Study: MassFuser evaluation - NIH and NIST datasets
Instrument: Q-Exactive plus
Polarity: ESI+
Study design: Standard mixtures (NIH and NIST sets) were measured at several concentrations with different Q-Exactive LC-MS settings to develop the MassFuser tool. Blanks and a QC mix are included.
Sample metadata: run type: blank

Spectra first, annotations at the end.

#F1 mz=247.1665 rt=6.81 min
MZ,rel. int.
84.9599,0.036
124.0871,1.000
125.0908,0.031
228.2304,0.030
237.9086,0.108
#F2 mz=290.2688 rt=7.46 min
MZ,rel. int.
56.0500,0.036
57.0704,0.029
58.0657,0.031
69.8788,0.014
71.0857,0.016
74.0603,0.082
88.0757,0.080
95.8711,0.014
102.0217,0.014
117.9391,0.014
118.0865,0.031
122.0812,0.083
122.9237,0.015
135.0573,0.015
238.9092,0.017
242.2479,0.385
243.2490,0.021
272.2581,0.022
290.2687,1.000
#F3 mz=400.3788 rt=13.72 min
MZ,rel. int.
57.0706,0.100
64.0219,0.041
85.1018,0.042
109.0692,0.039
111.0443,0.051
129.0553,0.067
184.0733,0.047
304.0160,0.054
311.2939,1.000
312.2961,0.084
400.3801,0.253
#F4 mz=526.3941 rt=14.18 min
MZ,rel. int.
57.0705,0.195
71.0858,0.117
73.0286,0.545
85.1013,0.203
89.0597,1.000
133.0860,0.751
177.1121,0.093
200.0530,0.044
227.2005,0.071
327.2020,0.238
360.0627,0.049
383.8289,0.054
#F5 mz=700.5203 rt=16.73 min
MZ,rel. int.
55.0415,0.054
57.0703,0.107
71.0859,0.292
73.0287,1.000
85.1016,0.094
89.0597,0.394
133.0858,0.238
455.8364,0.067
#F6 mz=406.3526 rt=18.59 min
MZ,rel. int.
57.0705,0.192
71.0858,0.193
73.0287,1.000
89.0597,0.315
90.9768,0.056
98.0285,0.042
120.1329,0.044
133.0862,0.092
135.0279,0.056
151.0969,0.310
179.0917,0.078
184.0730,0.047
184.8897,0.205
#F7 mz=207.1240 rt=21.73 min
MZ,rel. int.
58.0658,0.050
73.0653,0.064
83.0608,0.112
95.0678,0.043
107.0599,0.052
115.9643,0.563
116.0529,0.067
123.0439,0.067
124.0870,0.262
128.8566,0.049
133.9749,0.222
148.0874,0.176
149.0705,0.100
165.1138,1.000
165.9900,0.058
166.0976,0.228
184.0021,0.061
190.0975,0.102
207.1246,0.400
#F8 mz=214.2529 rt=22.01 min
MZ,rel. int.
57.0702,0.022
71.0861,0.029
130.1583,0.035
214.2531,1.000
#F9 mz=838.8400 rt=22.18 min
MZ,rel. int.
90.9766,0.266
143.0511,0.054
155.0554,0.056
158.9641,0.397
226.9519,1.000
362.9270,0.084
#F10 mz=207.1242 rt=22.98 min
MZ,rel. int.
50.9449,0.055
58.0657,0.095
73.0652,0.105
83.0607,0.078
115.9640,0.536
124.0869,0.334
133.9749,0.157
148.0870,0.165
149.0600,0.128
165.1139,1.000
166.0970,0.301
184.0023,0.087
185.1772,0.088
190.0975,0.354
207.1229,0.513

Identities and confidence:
F1 (247.1665): Composition C12H19N6+; not identified further.
Peaks: 124.0871 C6H10N3+ loss of C6H9N3
F2 (290.2688): C16H36NO3+; most likely C16H35NO3 as [M+H]+. No structure assigned. Likely class: Organonitrogen compounds.
Structure candidates for C16H35NO3 [M+H]+, most likely first: 0.49 N,N-bis(2-hydroxyethyl)dodecan-1-amine oxide, CCCCCCCCCCCC[N+]([O-])(CCO)CCO; 0.51 something else
Peaks: 290.2687 C16H36NO3+ precursor; 272.2581 C16H34NO2+ loss of H2O; 242.2479 C15H32NO+ loss of CH4O2; 122.0812 C4H12NO3+ loss of C12H24; 118.0865 C5H12NO2+ loss of C11H24O; 88.0757 C4H10NO+; 74.0603 C3H8NO+; 71.0857 C5H11+; 58.0657 C3H8N+; 57.0704 C4H9+; 56.0500 C3H6N+
F3 (400.3788): Composition C24H50NO3+; not identified further.
Structure candidates for C24H50NO3 [M]+, most likely first: 0.42 2-hydroxyethyl-dimethyl-(2-octadecanoyloxyethyl)azanium, CCCCCCCCCCCCCCCCCC(=O)OCC[N+](C)(C)CCO; 0.58 something else
Peaks: 400.3801 C24H50NO3+ precursor; 311.2939 C20H39O2+ loss of C4H11NO; 129.0553 C6H9O3+; 111.0443 C6H7O2+; 85.1018 C6H13+; 57.0706 C4H9+
F4 (526.3941): C26H56NO9+; most likely C26H52O9 as [M+NH4]+. No structure assigned. Likely class: Carboxylic acids and derivatives.
Structure candidates for C26H52O9 [M+NH4]+, most likely first: 0.09 CCCCCCCCCCCOCCOCCOCCOCCOCCOCCOCCOC=O (in silico); 0.06 CCCCCCCCCCCC(=O)OCCOCCOCCOCCOCCOCCOCCO; 0.85 something else
Peaks: 327.2020 C14H31O8+ loss of C12H25NO; 227.2005 C14H27O2+; 177.1121 C8H17O4+; 133.0860 C6H13O3+; 89.0597 C4H9O2+; 85.1013 C6H13+; 73.0286 C3H5O2+; 71.0858 C5H11+; 57.0705 C4H9+
F5 (700.5203): C35H74NO12+; most likely C35H70O12 as [M+NH4]+. No structure assigned.
Structure candidates for C35H70O12 [M+NH4]+, most likely first: 0.10 CCCCCCCCCCCCOCCOCCOCCOCCOCCOCCOCCOCCOCCOCCC(=O)OCC; 0.07 CCCCCCCCCCCCCOCCOCCOCCOCCOCCOCCOCCOCCOCCOCCC(=O)OC; 0.83 something else
Peaks: 133.0858 C6H13O3+; 89.0597 C4H9O2+; 85.1016 C6H13+; 73.0287 C3H5O2+; 71.0859 C5H11+; 57.0703 C4H9+
F6 (406.3526): C22H48NO5+; most likely C22H44O5 as [M+NH4]+. No structure assigned.
Structure candidates for C22H44O5 [M+NH4]+, most likely first: 0.16 CCCCCCCCCCCCCCCOCCOCCOCCOC=O (in silico); 0.84 something else
Peaks: 179.0917 C7H15O5+; 151.0969 C6H15O4+; 73.0287 C3H5O2+; 71.0858 C5H11+; 57.0705 C4H9+
F7 (207.1240): Composition C10H15N4O+; not identified further.
Peaks: 207.1246 C10H15N4O+ precursor; 190.0975 C10H12N3O+ loss of NH3; 166.0976 C8H12N3O+ loss of C2H3N; 165.1138 C8H13N4+ loss of C2H2O; 149.0705 C8H9N2O+ loss of C2H6N2; 148.0874 C8H10N3+ loss of C2H5NO; 124.0870 C6H10N3+ loss of C4H5NO; 107.0599 C6H7N2+ loss of C4H8N2O; 83.0608 C4H7N2+ loss of C6H8N2O; 73.0653 C4H9O+ loss of C6H6N4; 58.0658 C3H8N+ loss of C7H7N3O
F8 (214.2529): C14H32N+; most likely C14H31N as [M+H]+. No structure assigned. Likely class: Organonitrogen compounds.
Structure candidates for C14H31N [M+H]+, most likely first: 0.30 N-hexan-2-yloctan-1-amine, CCCCCCCCNC(C)CCCC; 0.17 N-(4-methylpentan-2-yl)octan-1-amine, CCCCCCCCNC(C)CC(C)C; 0.53 something else
Peaks: 214.2531 C14H32N+ precursor; 130.1583 C8H20N+ loss of C6H12; 71.0861 C5H11+ loss of C9H21N; 57.0702 C4H9+ loss of C10H23N
F9 (838.8400): No confident match or formula.
F10 (207.1242): Composition C10H15N4O+; not identified further.
Peaks: 207.1229 C10H15N4O+ precursor; 190.0975 C10H12N3O+ loss of NH3; 166.0970 C8H12N3O+ loss of C2H3N; 165.1139 C8H13N4+ loss of C2H2O; 148.0870 C8H10N3+ loss of C2H5NO; 124.0869 C6H10N3+ loss of C4H5NO; 83.0607 C4H7N2+ loss of C6H8N2O; 73.0652 C4H9O+ loss of C6H6N4; 58.0657 C3H8N+ loss of C7H7N3O
